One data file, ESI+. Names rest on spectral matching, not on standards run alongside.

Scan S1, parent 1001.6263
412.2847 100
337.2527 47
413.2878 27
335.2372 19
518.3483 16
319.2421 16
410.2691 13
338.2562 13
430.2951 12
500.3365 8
Not annotated. Eluted at 7.3 min.

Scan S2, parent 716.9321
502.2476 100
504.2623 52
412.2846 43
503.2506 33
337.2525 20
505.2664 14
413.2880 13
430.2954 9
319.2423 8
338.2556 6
No confident match or formula. Eluted at 7.3 min.

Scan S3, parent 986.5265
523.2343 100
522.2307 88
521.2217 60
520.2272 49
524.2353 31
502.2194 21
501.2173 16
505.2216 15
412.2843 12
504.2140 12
Not annotated. Eluted at 7.3 min.

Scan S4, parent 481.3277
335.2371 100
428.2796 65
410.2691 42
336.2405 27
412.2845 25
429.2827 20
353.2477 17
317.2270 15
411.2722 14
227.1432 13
Ion C26H45N2O6+, likely [M+NH4]+ of C26H41NO6; structure open. Likely class: Steroids and steroid derivatives. Eluted at 7.4 min.
Peak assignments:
  428.2796 C26H38NO4+ loss of 2 H2O + NH3
  410.2691 C26H36NO3+ loss of H9NO3
  353.2477 C24H33O2+
  335.2371 C24H31O+
  317.2270 C24H29+
  227.1432 C16H19O+
Structure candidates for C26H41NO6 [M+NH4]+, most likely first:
  7-oxo-glycodeoxycholate, CC(CCC(=O)NCC(=O)O)C1CCC2C3C(=O)CC4CC(O)CCC4(C)C3CC(O)C12C, p=0.31
  not listed, p=0.69

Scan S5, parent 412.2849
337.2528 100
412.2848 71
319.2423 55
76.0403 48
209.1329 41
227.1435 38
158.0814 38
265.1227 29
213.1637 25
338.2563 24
The ion is C26H38NO3+. Likely class: Steroids and steroid derivatives. Possibly formed in the source. Eluted at 7.4 min.
Peak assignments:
  412.2848 C26H38NO3+ precursor
  337.2528 C24H33O+ loss of C2H5NO2
  319.2423 C24H31+ loss of C2H7NO3
  227.1435 C16H19O+
  213.1637 C16H21+
  209.1329 C16H17+
  158.0814 C7H12NO3+
  76.0403 C2H6NO2+

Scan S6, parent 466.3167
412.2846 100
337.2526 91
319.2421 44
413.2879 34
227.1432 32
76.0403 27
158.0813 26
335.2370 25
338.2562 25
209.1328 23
Level 3: C26H43NO6 | [M+H]+ | glycocholic acid or isomer | CC(CCC(=O)NCC(=O)O)C1CCC2C3C(O)CC4CC(O)CCC4(C)C3CC(O)C12C. (Lipids and lipid-like molecules / Steroids and steroid derivatives). Eluted at 7.5 min.
Peak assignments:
  412.2846 C26H38NO3+ loss of 3 H2O
  337.2526 C24H33O+
  319.2421 C24H31+
  227.1432 C16H19O+
  209.1328 C16H17+
  158.0813 C7H12NO3+
  76.0403 C2H6NO2+

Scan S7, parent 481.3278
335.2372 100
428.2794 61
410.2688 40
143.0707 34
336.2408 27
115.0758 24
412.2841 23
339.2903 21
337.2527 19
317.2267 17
Ion C26H45N2O6+, likely [M+NH4]+ of C26H41NO6; structure open. Likely class: Steroids and steroid derivatives. Eluted at 7.6 min.
Peak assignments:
  428.2794 C26H38NO4+ loss of 2 H2O + NH3
  410.2688 C26H36NO3+ loss of H9NO3
  339.2903 C21H39O3+
  337.2527 C24H33O+
  335.2372 C24H31O+
  317.2267 C24H29+
  115.0758 C6H11O2+
Structure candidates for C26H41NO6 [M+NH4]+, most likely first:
  7-oxo-glycodeoxycholate, CC(CCC(=O)NCC(=O)O)C1CCC2C3C(=O)CC4CC(O)CCC4(C)C3CC(O)C12C, p=0.31
  not listed, p=0.69

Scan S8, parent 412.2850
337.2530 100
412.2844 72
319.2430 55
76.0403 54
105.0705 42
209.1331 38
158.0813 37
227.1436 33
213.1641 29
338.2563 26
The ion is C26H38NO3+. Possibly formed in the source. Eluted at 7.6 min.
Peak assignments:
  412.2844 C26H38NO3+ precursor
  337.2530 C24H33O+ loss of C2H5NO2
  319.2430 C24H31+ loss of C2H7NO3
  227.1436 C16H19O+
  213.1641 C16H21+
  209.1331 C16H17+
  158.0813 C7H12NO3+
  105.0705 C8H9+
  76.0403 C2H6NO2+

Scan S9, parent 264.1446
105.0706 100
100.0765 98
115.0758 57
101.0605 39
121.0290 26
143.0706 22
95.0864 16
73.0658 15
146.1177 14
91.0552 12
The ion is C11H22NO6+. Eluted at 7.6 min.
Peak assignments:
  121.0290 C7H5O2+
  115.0758 C6H11O2+
  105.0706 C8H9+
  101.0605 C5H9O2+
  95.0864 C7H11+
  91.0552 C7H7+
  73.0658 C4H9O+

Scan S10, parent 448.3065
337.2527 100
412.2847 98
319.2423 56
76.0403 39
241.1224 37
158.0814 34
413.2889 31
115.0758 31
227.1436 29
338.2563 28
The ion is C26H42NO5+. Likely class: Steroids and steroid derivatives. Eluted at 7.6 min.
Peak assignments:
  412.2847 C26H38NO3+ loss of 2 H2O
  337.2527 C24H33O+
  319.2423 C24H31+
  241.1224 C16H17O2+
  227.1436 C16H19O+
  158.0814 C7H12NO3+
  115.0758 C6H11O2+
  76.0403 C2H6NO2+

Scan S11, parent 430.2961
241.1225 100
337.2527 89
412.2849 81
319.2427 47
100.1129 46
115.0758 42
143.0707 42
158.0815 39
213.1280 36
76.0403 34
The ion is C26H40NO4+. Likely class: Steroids and steroid derivatives. Eluted at 7.6 min.
Peak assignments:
  412.2849 C26H38NO3+ loss of H2O
  337.2527 C24H33O+ loss of C2H7NO3
  319.2427 C24H31+
  241.1225 C16H17O2+
  213.1280 C15H17O+
  158.0815 C7H12NO3+
  115.0758 C6H11O2+
  100.1129 C6H14N+
  76.0403 C2H6NO2+

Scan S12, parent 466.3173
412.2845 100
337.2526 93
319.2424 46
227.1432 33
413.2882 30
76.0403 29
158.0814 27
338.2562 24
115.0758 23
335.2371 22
Formula C26H43NO6, ion [M+H]+. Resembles glycocholic acid (CC(CCC(=O)NCC(=O)O)C1CCC2C3C(O)CC4CC(O)CCC4(C)C3CC(O)C12C) but not peak for peak; possibly an isomer. (Steroids and steroid derivatives). Eluted at 7.7 min.
Peak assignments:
  412.2845 C26H38NO3+ loss of 3 H2O
  337.2526 C24H33O+
  319.2424 C24H31+
  227.1432 C16H19O+
  158.0814 C7H12NO3+
  76.0403 C2H6NO2+

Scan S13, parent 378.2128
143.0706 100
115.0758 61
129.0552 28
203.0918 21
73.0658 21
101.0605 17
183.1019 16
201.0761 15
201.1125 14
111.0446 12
Ion C17H32NO8+, likely [M+NH4]+ of C17H28O8; structure open. Eluted at 7.7 min.
Peak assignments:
  203.0918 C9H15O5+
  201.1125 C10H17O4+
  201.0761 C9H13O5+
  183.1019 C10H15O3+
  129.0552 C6H9O3+
  115.0758 C6H11O2+
  111.0446 C6H7O2+
  101.0605 C5H9O2+
  73.0658 C4H9O+

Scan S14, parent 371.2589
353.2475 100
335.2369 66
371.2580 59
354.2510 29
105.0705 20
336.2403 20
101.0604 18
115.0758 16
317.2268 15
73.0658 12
The ion is C24H35O3+. Likely class: Steroids and steroid derivatives. Possibly formed in the source. Eluted at 7.9 min.
Peak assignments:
  371.2580 C24H35O3+ precursor
  353.2475 C24H33O2+ loss of H2O
  335.2369 C24H31O+ loss of 2 H2O
  317.2268 C24H29+ loss of 3 H2O
  115.0758 C6H11O2+
  105.0705 C8H9+
  101.0604 C5H9O2+
  73.0658 C4H9O+

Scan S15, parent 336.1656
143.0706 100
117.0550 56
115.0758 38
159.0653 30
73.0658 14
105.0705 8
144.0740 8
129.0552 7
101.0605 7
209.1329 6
Ion C14H26NO8+, likely [M+NH4]+ of C14H22O8; structure open. Eluted at 8.0 min.
Peak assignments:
  159.0653 C7H11O4+
  129.0552 C6H9O3+
  117.0550 C5H9O3+
  115.0758 C6H11O2+
  105.0705 C8H9+
  101.0605 C5H9O2+
  73.0658 C4H9O+

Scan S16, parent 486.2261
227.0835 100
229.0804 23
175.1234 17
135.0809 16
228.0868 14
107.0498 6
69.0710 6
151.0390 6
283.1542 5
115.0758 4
No annotation. Eluted at 8.0 min.

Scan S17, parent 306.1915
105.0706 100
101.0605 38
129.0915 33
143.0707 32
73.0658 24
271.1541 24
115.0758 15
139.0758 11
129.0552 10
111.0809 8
Ion C14H28NO6+, likely [M+NH4]+ of C14H24O6; structure open. Eluted at 8.0 min.
Peak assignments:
  271.1541 C14H23O5+ loss of H2O + NH3
  139.0758 C8H11O2+
  129.0915 C7H13O2+
  129.0552 C6H9O3+
  115.0758 C6H11O2+
  111.0809 C7H11O+
  105.0706 C8H9+
  101.0605 C5H9O2+
  73.0658 C4H9O+

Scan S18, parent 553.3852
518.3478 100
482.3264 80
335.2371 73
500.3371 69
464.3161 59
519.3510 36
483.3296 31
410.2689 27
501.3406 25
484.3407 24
Ion C30H53N2O7+, likely [M+NH4]+ of C30H49NO7; structure open. Likely class: Steroids and steroid derivatives. Eluted at 8.2 min.
Peak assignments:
  518.3478 C30H48NO6+ loss of H2O + NH3
  500.3371 C30H46NO5+ loss of 2 H2O + NH3
  484.3407 C27H48O7+•
  482.3264 C30H44NO4+ loss of H9NO3
  464.3161 C30H42NO3+ loss of H11NO4
  410.2689 C23H38O6+•

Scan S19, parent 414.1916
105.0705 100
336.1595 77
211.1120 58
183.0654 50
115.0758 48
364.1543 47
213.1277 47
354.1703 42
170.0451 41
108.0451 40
Ion C23H28NO6+, likely [M+H]+ of C23H27NO6; structure open. Eluted at 8.2 min.
Peak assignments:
  364.1543 C22H22NO4+ loss of CH6O2
  354.1703 C21H24NO4+ loss of C2H4O2
  336.1595 C21H22NO3+ loss of C2H6O3
  213.1277 C15H17O+
  211.1120 C15H15O+
  183.0654 C9H11O4+
  170.0451 C7H8NO4+
  115.0758 C6H11O2+
  108.0451 C6H6NO+
  105.0705 C8H9+

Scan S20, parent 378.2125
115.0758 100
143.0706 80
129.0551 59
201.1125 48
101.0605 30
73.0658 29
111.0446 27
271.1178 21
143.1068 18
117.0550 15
Ion C17H32NO8+, likely [M+NH4]+ of C17H28O8; structure open. Eluted at 8.3 min.
Peak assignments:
  201.1125 C10H17O4+
  143.1068 C8H15O2+
  129.0551 C6H9O3+
  117.0550 C5H9O3+
  115.0758 C6H11O2+
  111.0446 C6H7O2+
  101.0605 C5H9O2+
  73.0658 C4H9O+

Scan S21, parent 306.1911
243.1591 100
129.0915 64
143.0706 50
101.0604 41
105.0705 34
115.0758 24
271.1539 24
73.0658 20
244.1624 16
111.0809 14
Ion C14H28NO6+, likely [M+NH4]+ of C14H24O6; structure open. Eluted at 8.4 min.
Peak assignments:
  271.1539 C14H23O5+ loss of H2O + NH3
  243.1591 C13H23O4+ loss of CH5NO2
  129.0915 C7H13O2+
  115.0758 C6H11O2+
  111.0809 C7H11O+
  105.0705 C8H9+
  101.0604 C5H9O2+
  73.0658 C4H9O+

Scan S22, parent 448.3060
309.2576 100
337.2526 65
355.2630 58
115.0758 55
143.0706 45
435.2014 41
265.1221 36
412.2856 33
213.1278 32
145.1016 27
The ion is C26H42NO5+. Likely class: Steroids and steroid derivatives. Eluted at 8.4 min.
Peak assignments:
  412.2856 C26H38NO3+ loss of 2 H2O
  355.2630 C24H35O2+ loss of C2H7NO3
  337.2526 C24H33O+
  309.2576 C23H33+
  213.1278 C15H17O+
  145.1016 C11H13+
  115.0758 C6H11O2+

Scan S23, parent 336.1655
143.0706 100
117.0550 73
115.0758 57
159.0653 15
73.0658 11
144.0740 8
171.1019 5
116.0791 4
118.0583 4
Ion C14H26NO8+, likely [M+NH4]+ of C14H22O8; structure open. Eluted at 8.5 min.
Peak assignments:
  171.1019 C9H15O3+
  159.0653 C7H11O4+
  117.0550 C5H9O3+
  115.0758 C6H11O2+
  73.0658 C4H9O+

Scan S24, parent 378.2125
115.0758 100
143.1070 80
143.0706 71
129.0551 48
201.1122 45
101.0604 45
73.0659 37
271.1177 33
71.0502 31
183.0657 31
Ion C17H32NO8+, likely [M+NH4]+ of C17H28O8; structure open. Eluted at 8.5 min.
Peak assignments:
  201.1122 C10H17O4+
  183.0657 C9H11O4+
  143.1070 C8H15O2+
  129.0551 C6H9O3+
  115.0758 C6H11O2+
  101.0604 C5H9O2+
  73.0659 C4H9O+
  71.0502 C4H7O+

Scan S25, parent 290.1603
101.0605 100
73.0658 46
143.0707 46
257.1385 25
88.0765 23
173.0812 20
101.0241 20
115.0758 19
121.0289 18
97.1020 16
The ion is C13H24NO6+. Eluted at 8.6 min.
Peak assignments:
  173.0812 C8H13O4+
  121.0289 C7H5O2+
  115.0758 C6H11O2+
  101.0605 C5H9O2+
  101.0241 C4H5O3+
  97.1020 C7H13+
  73.0658 C4H9O+

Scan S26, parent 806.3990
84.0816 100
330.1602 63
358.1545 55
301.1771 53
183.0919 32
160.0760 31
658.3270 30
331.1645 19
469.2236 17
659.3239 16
Unknown. Eluted at 8.6 min.

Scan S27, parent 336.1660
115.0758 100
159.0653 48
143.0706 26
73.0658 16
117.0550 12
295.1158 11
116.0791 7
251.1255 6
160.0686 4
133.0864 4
Ion C14H26NO8+, likely [M+NH4]+ of C14H22O8; structure open. Eluted at 8.6 min.
Peak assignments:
  159.0653 C7H11O4+
  133.0864 C6H13O3+
  117.0550 C5H9O3+
  115.0758 C6H11O2+
  73.0658 C4H9O+

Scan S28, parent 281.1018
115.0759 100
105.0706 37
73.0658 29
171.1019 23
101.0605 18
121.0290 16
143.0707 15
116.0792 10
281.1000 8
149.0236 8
Ion C14H17O6+, likely [M+H]+ of C14H16O6; structure open. Eluted at 8.7 min.
Peak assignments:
  281.1000 C14H17O6+ precursor
  149.0236 C8H5O3+
  121.0290 C7H5O2+
  115.0759 C6H11O2+
  105.0706 C8H9+
  101.0605 C5H9O2+
  73.0658 C4H9O+

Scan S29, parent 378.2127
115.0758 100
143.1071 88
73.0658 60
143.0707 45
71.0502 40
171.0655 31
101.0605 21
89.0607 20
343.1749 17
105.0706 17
Ion C17H32NO8+, likely [M+NH4]+ of C17H28O8; structure open. Eluted at 8.7 min.
Peak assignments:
  343.1749 C17H27O7+ loss of H2O + NH3
  171.0655 C8H11O4+
  143.1071 C8H15O2+
  115.0758 C6H11O2+
  105.0706 C8H9+
  101.0605 C5H9O2+
  89.0607 C4H9O2+
  73.0658 C4H9O+
  71.0502 C4H7O+

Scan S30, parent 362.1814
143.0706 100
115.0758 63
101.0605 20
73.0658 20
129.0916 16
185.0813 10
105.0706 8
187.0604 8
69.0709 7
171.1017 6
Ion C16H28NO8+, likely [M+NH4]+ of C16H24O8; structure open. Eluted at 8.7 min.
Peak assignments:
  187.0604 C8H11O5+
  185.0813 C9H13O4+
  171.1017 C9H15O3+
  129.0916 C7H13O2+
  115.0758 C6H11O2+
  105.0706 C8H9+
  101.0605 C5H9O2+
  73.0658 C4H9O+
  69.0709 C5H9+

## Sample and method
Organism or sample type: Fusarium fujikuroi
MS platform: Q Exactive
Study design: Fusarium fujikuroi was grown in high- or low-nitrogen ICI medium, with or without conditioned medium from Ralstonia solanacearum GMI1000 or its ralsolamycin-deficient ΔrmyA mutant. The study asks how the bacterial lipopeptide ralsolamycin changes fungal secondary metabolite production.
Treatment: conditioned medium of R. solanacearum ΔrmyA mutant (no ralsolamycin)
Material: culture extract
Medium: high-nitrogen ICI medium (60 mM NH4NO3)
Title: Fusarium
